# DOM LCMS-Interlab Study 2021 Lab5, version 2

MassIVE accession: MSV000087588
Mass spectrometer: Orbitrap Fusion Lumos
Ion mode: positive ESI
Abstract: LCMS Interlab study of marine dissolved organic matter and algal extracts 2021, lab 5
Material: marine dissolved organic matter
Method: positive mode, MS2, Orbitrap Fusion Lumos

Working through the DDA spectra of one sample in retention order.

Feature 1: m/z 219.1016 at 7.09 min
**DOMINANT [> 50 %]** 219.101 [C13H15O3+ precursor]
**MAJOR [15–50 %]** 191.106 [C12H15O2+ (CO lost)]
**MINOR [4–15 %]** 105.070 [C8H9+] 125.060 [C7H9O2+ (C6H6O lost)] 131.085 [C10H11+ (C3H4O3 lost)] 145.101 [C11H13+ (C2H2O3 lost)] 159.080 [C11H11O+ (C2H4O2 lost)] 159.117 173.096 [C12H13O+ (CH2O2 lost)] 175.075 [C11H11O2+ (C2H4O lost)]
Call: The ion is C13H15O3+. (p = 1.00)

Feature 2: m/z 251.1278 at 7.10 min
**DOMINANT [> 50 %]** 191.106 [C12H15O2+ (C2H4O2 lost)] 219.101 [C13H15O3+ (CH4O lost)]
**MAJOR [15–50 %]** 125.060 [C7H9O2+] 175.075 [C11H11O2+ (C3H8O2 lost)] 251.127 [C14H19O4+ precursor]
**MINOR [4–15 %]** 131.085 [C10H11+] 145.101 [C11H13+] 149.060 [C9H9O2+] 173.096 [C12H13O+ (C2H6O3 lost)] 177.091 [C11H13O2+ (C3H6O2 lost)]
Call: The ion is C14H19O4+. (p = 1.00)

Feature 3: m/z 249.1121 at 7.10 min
**DOMINANT [> 50 %]** 189.091 [C12H13O2+ (C2H4O2 lost)]
**MAJOR [15–50 %]** 81.033 [C5H5O+] 161.096 [C11H13O+ (C3H4O3 lost)] 249.112 [C14H17O4+ precursor]
**MINOR [4–15 %]** 119.085 [C9H11+] 143.085 [C11H11+] 147.080 [C10H11O+] 149.060 [C9H9O2+] 203.106 [C13H15O2+ (CH2O2 lost)] 231.101 [C14H15O3+ (H2O lost)]
Call: The ion is C14H17O4+. (p = 1.00)

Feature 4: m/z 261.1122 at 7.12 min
**DOMINANT [> 50 %]** 159.080 [C11H11O+] 173.096 [C12H13O+ (C3H4O3 lost)] 201.091 [C13H13O2+ (C2H4O2 lost)] 261.112 [C15H17O4+ precursor]
**MAJOR [15–50 %]** 145.101 [C11H13+] 159.117 [C12H15+] 187.112 [C13H15O+ (C2H2O3 lost)] 201.127 215.106 [C14H15O2+ (CH2O2 lost)] 243.101 [C15H15O3+ (H2O lost)]
Call: The ion is C15H17O4+. (p = 1.00)

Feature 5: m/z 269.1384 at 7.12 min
**DOMINANT [> 50 %]** 195.101 [C11H15O3+ (C3H6O2 lost)]
**MAJOR [15–50 %]** 107.085 [C8H11+] 167.106 [C10H15O2+] 209.117 [C12H17O3+ (C2H4O2 lost)] 237.112 [C13H17O4+ (CH4O lost)]
**MINOR [4–15 %]** 121.101 [C9H13+] 135.080 [C9H11O+] 139.112 [C9H15O+] 149.096 [C10H13O+] 177.091 [C11H13O2+ (C3H8O3 lost)]
Call: The ion is C14H21O5+. (p = 1.00)

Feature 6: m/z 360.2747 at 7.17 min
**DOMINANT [> 50 %]** 140.107 [C8H14NO+] 158.117 [C8H16NO2+] 172.133 [C9H18NO2+] 190.143 [C9H20NO3+] 342.263 [C19H36NO4+ (H2O lost)]
**MAJOR [15–50 %]** 95.085 [C7H11+] 123.080 [C8H11O+] 155.106 [C9H15O2+] 324.253 [C19H34NO3+ (2 H2O lost)]
**MINOR [4–15 %]** 360.274 [C19H38NO5+ precursor]
Call: Ion C19H38NO5+, likely [M+H]+ of C19H37NO5; structure open. (p = 0.98)

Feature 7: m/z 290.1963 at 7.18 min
**DOMINANT [> 50 %]** 177.127 [C12H17O+] 209.153 [C13H21O2+ (CH7NO3 lost)]
**MAJOR [15–50 %]** 81.070 [C6H9+] 111.044 [C6H7O2+] 135.117 [C10H15+] 159.117 [C12H15+] 195.138 [C12H19O2+ (C2H9NO3 lost)] 205.122 [C13H17O2+ (CH11NO3 lost)] 223.133 [C13H19O3+ (CH9NO2 lost)] 258.076
Call: Ion C14H28NO5+, likely [M+NH4]+ of C14H24O5; structure open. (p = 0.95)

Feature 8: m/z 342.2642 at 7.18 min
**DOMINANT [> 50 %]** 140.107 [C8H14NO+] 158.117 [C8H16NO2+] 172.133 [C9H18NO2+] 190.144 [C9H20NO3+] 324.253 [C19H34NO3+ (H2O lost)] 342.264 [C19H36NO4+ precursor]
**MAJOR [15–50 %]** 95.085 [C7H11+] 123.080 [C8H11O+] 155.106 [C9H15O2+] 293.138
Call: The ion is C19H36NO4+. (p = 1.00)

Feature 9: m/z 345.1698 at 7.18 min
**DOMINANT [> 50 %]** 345.168 [C20H25O5+ precursor]
**MAJOR [15–50 %]** 211.111 [C15H15O+] 225.126 [C16H17O+] 239.106 [C16H15O2+] 253.121 [C17H17O2+ (C3H8O3 lost)] 271.132 [C17H19O3+ (C3H6O2 lost)] 285.111 [C17H17O4+ (C3H8O lost)] 285.147 [C18H21O3+ (C2H4O2 lost)] 299.163 [C19H23O3+ (CH2O2 lost)] 327.158 [C20H23O4+ (H2O lost)]
Call: The ion is C20H25O5+. (p = 1.00)

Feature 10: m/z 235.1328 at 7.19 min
**DOMINANT [> 50 %]** 123.080 [C8H11O+] 175.111 [C12H15O+ (C2H4O2 lost)] 235.133 [C14H19O3+ precursor]
**MAJOR [15–50 %]** 105.070 [C8H9+] 119.085 [C9H11+] 147.080 [C10H11O+ (C4H8O2 lost)] 175.075 189.127 [C13H17O+ (CH2O2 lost)] 193.122 [C12H17O2+ (C2H2O lost)] 217.122 [C14H17O2+ (H2O lost)]
Call: Level 3: related to the [M+H]+ ion of 1,2-Dihydro-alpha-santonin, CC1=C2C3OC(=O)C(C)C3CCC2(C)CCC1=O, with -CH2 (-14.0157 Da). Likely C14H18O3, observed as [M+H]+. Treat the relationship as a lead only.

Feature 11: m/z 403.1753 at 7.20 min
**DOMINANT [> 50 %]** 403.174 [C22H27O7+ precursor]
**MAJOR [15–50 %]** 208.097 297.148 [C19H21O3+] 311.128 [C19H19O4+ (C3H8O3 lost)] 325.143 [C20H21O4+ (C2H6O3 lost)] 343.154 [C20H23O5+ (C2H4O2 lost)] 357.170 [C21H25O5+ (CH2O2 lost)] 371.149 [C21H23O6+ (CH4O lost)] 385.165 [C22H25O6+ (H2O lost)] 385.200
Call: Tentative composition C22H27O7+. (p = 0.77)

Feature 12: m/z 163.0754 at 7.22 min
**DOMINANT [> 50 %]** 105.033 [C7H5O+ (C3H6O lost)]
**MAJOR [15–50 %]** 163.075 [C10H11O2+ precursor]
**MINOR [4–15 %]** 79.054 [C6H7+ (C4H4O2 lost)] 91.054 [C7H7+ (C3H4O2 lost)] 93.070 [C7H9+ (C3H2O2 lost)] 95.049 [C6H7O+ (C4H4O lost)] 107.085 [C8H11+ (C2O2 lost)] 117.070 [C9H9+ (CH2O2 lost)] 135.080 [C9H11O+ (CO lost)] 145.101
Call: The ion is C10H11O2+. (p = 1.00)

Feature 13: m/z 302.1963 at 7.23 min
**DOMINANT [> 50 %]** 67.054 [C5H7+] 189.127 [C13H17O+] 207.138 [C13H19O2+ (C2H9NO3 lost)] 235.133 [C14H19O3+ (CH9NO2 lost)] 253.143 [C14H21O4+ (CH7NO lost)]
**MAJOR [15–50 %]** 123.080 [C8H11O+] 151.075 [C9H11O2+] 171.117 [C13H15+] 217.122 [C14H17O2+ (CH11NO3 lost)] 235.096
Call: Ion C15H28NO5+, likely [M+NH4]+ of C15H24O5; structure open. (p = 0.98)

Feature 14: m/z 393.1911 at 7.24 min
**DOMINANT [> 50 %]** 393.191 [C21H29O7+ precursor]
**MAJOR [15–50 %]** 255.101 287.128 [C17H19O4+] 301.143 [C18H21O4+ (C3H8O3 lost)] 315.122 [C18H19O5+ (C3H10O2 lost)] 315.159 [C19H23O4+ (C2H6O3 lost)] 333.133 [C18H21O6+ (C3H8O lost)] 333.169 [C19H25O5+ (C2H4O2 lost)] 361.128 375.180 [C21H27O6+ (H2O lost)]
Call: Ion C21H29O7+, likely [M+H]+ of C21H28O7; structure open. (p = 0.76)

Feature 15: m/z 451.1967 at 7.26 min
**DOMINANT [> 50 %]** 451.195 [C23H31O9+ precursor]
**MAJOR [15–50 %]** 299.128 [C18H19O4+] 313.143 [C19H21O4+] 341.138 [C20H21O5+] 355.154 [C21H23O5+ (C2H8O4 lost)] 359.149 [C20H23O6+ (C3H8O3 lost)] 373.164 [C21H25O6+ (C2H6O3 lost)] 401.159 [C22H25O7+ (CH6O2 lost)] 419.170 [C22H27O8+ (CH4O lost)] 433.186 [C23H29O8+ (H2O lost)]
Call: The ion is C23H31O9+. (p = 0.98)

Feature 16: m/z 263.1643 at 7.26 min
**DOMINANT [> 50 %]** 203.106 [C13H15O2+ (C3H8O lost)] 263.164 [C16H23O3+ precursor]
**MAJOR [15–50 %]** 119.085 [C9H11+] 143.085 [C11H11+] 147.080 [C10H11O+] 157.101 [C12H13+] 161.096 [C11H13O+] 175.111 [C12H15O+ (C4H8O2 lost)] 189.091 [C12H13O2+ (C4H10O lost)] 203.070
Call: The ion is C16H23O3+. (p = 1.00)

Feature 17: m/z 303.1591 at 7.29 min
**DOMINANT [> 50 %]** 303.158 [C18H23O4+ precursor]
**MAJOR [15–50 %]** 183.116 [C14H15+] 197.095 [C14H13O+] 215.106 [C14H15O2+ (C4H8O2 lost)] 229.121 [C15H17O2+ (C3H6O2 lost)] 243.101 [C15H15O3+ (C3H8O lost)] 243.137 [C16H19O2+ (C2H4O2 lost)] 257.116 [C16H17O3+ (C2H6O lost)] 257.152 [C17H21O2+ (CH2O2 lost)] 285.147 [C18H21O3+ (H2O lost)]
Call: The ion is C18H23O4+. May be an in-source fragment. (p = 0.99)

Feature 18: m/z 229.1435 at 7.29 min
**DOMINANT [> 50 %]** 133.101 [C10H13+ (C2H8O4 lost)] 151.112 [C10H15O+ (C2H6O3 lost)] 179.106 [C11H15O2+ (CH6O2 lost)]
**MAJOR [15–50 %]** 109.101 [C8H13+] 211.133 [C12H19O3+ (H2O lost)]
**MINOR [4–15 %]** 81.070 [C6H9+] 105.070 [C8H9+] 107.085 [C8H11+] 119.085 [C9H11+] 161.096 [C11H13O+ (CH8O3 lost)]
Call: The ion is C12H21O4+. (p = 1.00)

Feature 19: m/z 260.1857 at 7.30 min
**DOMINANT [> 50 %]** 183.138 [C11H19O2+ (C2H7NO2 lost)] 211.132 [C12H19O3+ (CH7NO lost)]
**MAJOR [15–50 %]** 165.127 [C11H17O+ (C2H9NO3 lost)]
**MINOR [4–15 %]** 57.033 [C3H5O+] 81.070 [C6H9+] 107.085 [C8H11+] 111.080 [C7H11O+] 147.117 [C11H15+] 151.111 [C10H15O+] 193.122 [C12H17O2+ (CH9NO2 lost)]
Call: The ion is C13H26NO4+. (p = 1.00)

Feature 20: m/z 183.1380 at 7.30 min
**DOMINANT [> 50 %]** 55.018 [C3H3O+] 57.033 [C3H5O+] 67.054 [C5H7+] 79.054 [C6H7+] 81.070 [C6H9+] 95.085 [C7H11+ (C4H8O2 lost)] 107.085 [C8H11+ (C3H8O2 lost)] 109.101 [C8H13+ (C3H6O2 lost)] 113.963 123.080 [C8H11O+ (C3H8O lost)]
Call: The ion is C11H19O2+. (p = 1.00)

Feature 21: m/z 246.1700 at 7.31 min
**DOMINANT [> 50 %]** 151.112 [C10H15O+ (C2H9NO3 lost)] 179.106 [C11H15O2+ (CH9NO2 lost)]
**MAJOR [15–50 %]** 133.101 [C10H13+] 211.133 [C12H19O3+ (H2O + NH3 lost)]
**MINOR [4–15 %]** 109.101 [C8H13+] 161.096 [C11H13O+ (CH11NO3 lost)] 183.138 [C11H19O2+ (CH5NO2 lost)] 197.117 [C11H17O3+ (CH7NO lost)] 215.128 [C11H19O4+ (CH5N lost)] 229.143 [C12H21O4+ (NH3 lost)]
Call: The ion is C12H24NO4+. (p = 1.00)

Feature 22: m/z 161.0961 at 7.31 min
**DOMINANT [> 50 %]** 105.070 [C8H9+ (C3H4O lost)] 161.096 [C11H13O+ precursor]
**MAJOR [15–50 %]** 91.054 [C7H7+ (C4H6O lost)] 119.085 [C9H11+ (C2H2O lost)] 133.101 [C10H13+ (CO lost)] 143.085 [C11H11+ (H2O lost)]
**MINOR [4–15 %]** 79.054 [C6H7+ (C5H6O lost)] 117.070 [C9H9+ (C2H4O lost)] 128.062 [C10H8+•] 133.065 [C9H9O+ (C2H4 lost)]
Call: The ion is C11H13O+. (p = 1.00)

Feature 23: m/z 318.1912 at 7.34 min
**DOMINANT [> 50 %]** 251.128 [C14H19O4+ (CH9NO2 lost)]
**MAJOR [15–50 %]** 177.091 191.106 [C12H15O2+] 209.117 [C12H17O3+] 219.101 [C13H15O3+ (C2H13NO3 lost)] 237.112 [C13H17O4+ (C2H11NO2 lost)]
**MINOR [4–15 %]** 163.112 [C11H15O+] 173.096 [C12H13O+] 195.101 283.154 [C15H23O5+ (H2O + NH3 lost)]
Call: Ion C15H28NO6+, likely [M+NH4]+ of C15H24O6; structure open. (p = 0.99)

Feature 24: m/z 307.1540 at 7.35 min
**DOMINANT [> 50 %]** 173.096 [C12H13O+] 247.133 [C15H19O3+ (C2H4O2 lost)] 307.154 [C17H23O5+ precursor]
**MAJOR [15–50 %]** 159.080 [C11H11O+] 187.075 [C12H11O2+] 187.112 [C13H15O+] 215.107 [C14H15O2+ (C3H8O3 lost)] 229.122 [C15H17O2+ (C2H6O3 lost)] 247.096 [C14H15O4+ (C3H8O lost)] 261.149 [C16H21O3+ (CH2O2 lost)]
Call: The ion is C17H23O5+. (p = 1.00)

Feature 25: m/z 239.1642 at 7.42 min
**DOMINANT [> 50 %]** 239.164 [C14H23O3+ precursor]
**MAJOR [15–50 %]** 57.033 [C3H5O+] 81.069 [C6H9+] 93.070 [C7H9+] 95.085 [C7H11+] 111.044 [C6H7O2+] 119.085 [C9H11+] 121.101 [C9H13+] 123.080 [C8H11O+] 211.169 [C13H23O2+ (CO lost)]
Call: The ion is C14H23O3+. (p = 1.00)

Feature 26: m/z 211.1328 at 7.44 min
**DOMINANT [> 50 %]** 95.049 [C6H7O+]
**MAJOR [15–50 %]** 81.070 [C6H9+] 91.054 [C7H7+] 97.065 [C6H9O+] 105.070 [C8H9+] 133.101 [C10H13+ (C2H6O3 lost)] 151.112 [C10H15O+ (C2H4O2 lost)] 193.122 [C12H17O2+ (H2O lost)] 211.133 [C12H19O3+ precursor]
**MINOR [4–15 %]** 109.065 [C7H9O+]
Call: The ion is C12H19O3+. (p = 1.00)

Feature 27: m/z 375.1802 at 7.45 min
**DOMINANT [> 50 %]** 375.180 [C21H27O6+ precursor]
**MAJOR [15–50 %]** 241.122 [C16H17O2+] 255.138 [C17H19O2+] 269.153 [C18H21O2+] 297.148 [C19H21O3+ (C2H6O3 lost)] 315.123 [C18H19O5+ (C3H8O lost)] 315.159 [C19H23O4+ (C2H4O2 lost)] 329.174 [C20H25O4+ (CH2O2 lost)] 343.154 [C20H23O5+ (CH4O lost)] 357.169 [C21H25O5+ (H2O lost)]
Call: The ion is C21H27O6+. (p = 1.00)

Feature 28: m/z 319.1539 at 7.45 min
**DOMINANT [> 50 %]** 319.154 [C18H23O5+ precursor]
**MAJOR [15–50 %]** 171.117 [C13H15+] 199.111 [C14H15O+] 213.091 [C14H13O2+] 241.122 [C16H17O2+ (C2H6O3 lost)] 245.117 [C15H17O3+ (C3H6O2 lost)] 259.096 [C15H15O4+ (C3H8O lost)] 259.133 [C16H19O3+ (C2H4O2 lost)] 273.148 [C17H21O3+ (CH2O2 lost)] 301.143 [C18H21O4+ (H2O lost)]
Call: The ion is C18H23O5+. (p = 1.00)

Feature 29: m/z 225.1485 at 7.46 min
**DOMINANT [> 50 %]** 95.049 [C6H7O+]
**MAJOR [15–50 %]** 81.070 [C6H9+] 91.054 [C7H7+] 97.064 [C6H9O+] 105.070 [C8H9+] 109.065 [C7H9O+] 133.101 [C10H13+ (C3H8O3 lost)] 147.117 [C11H15+ (C2H6O3 lost)] 193.122 [C12H17O2+ (CH4O lost)]
**MINOR [4–15 %]** 151.112 [C10H15O+ (C3H6O2 lost)]
Call: Ion C13H21O3+, likely [M+H]+ of C13H20O3; structure open. (p = 0.79)

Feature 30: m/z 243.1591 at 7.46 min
**DOMINANT [> 50 %]** 95.049 [C6H7O+] 161.132 [C12H17+ (CH6O4 lost)] 193.122 [C12H17O2+ (CH6O2 lost)] 211.133 [C12H19O3+ (CH4O lost)] 243.159 [C13H23O4+ precursor]
**MAJOR [15–50 %]** 95.085 [C7H11+] 99.044 [C5H7O2+] 107.085 [C8H11+] 147.117 [C11H15+ (C2H8O4 lost)] 179.143 [C12H19O+ (CH2O2 + H2O lost)]
Call: Ion C13H23O4+, likely [M+H]+ of C13H22O4; structure open. (p = 0.96)
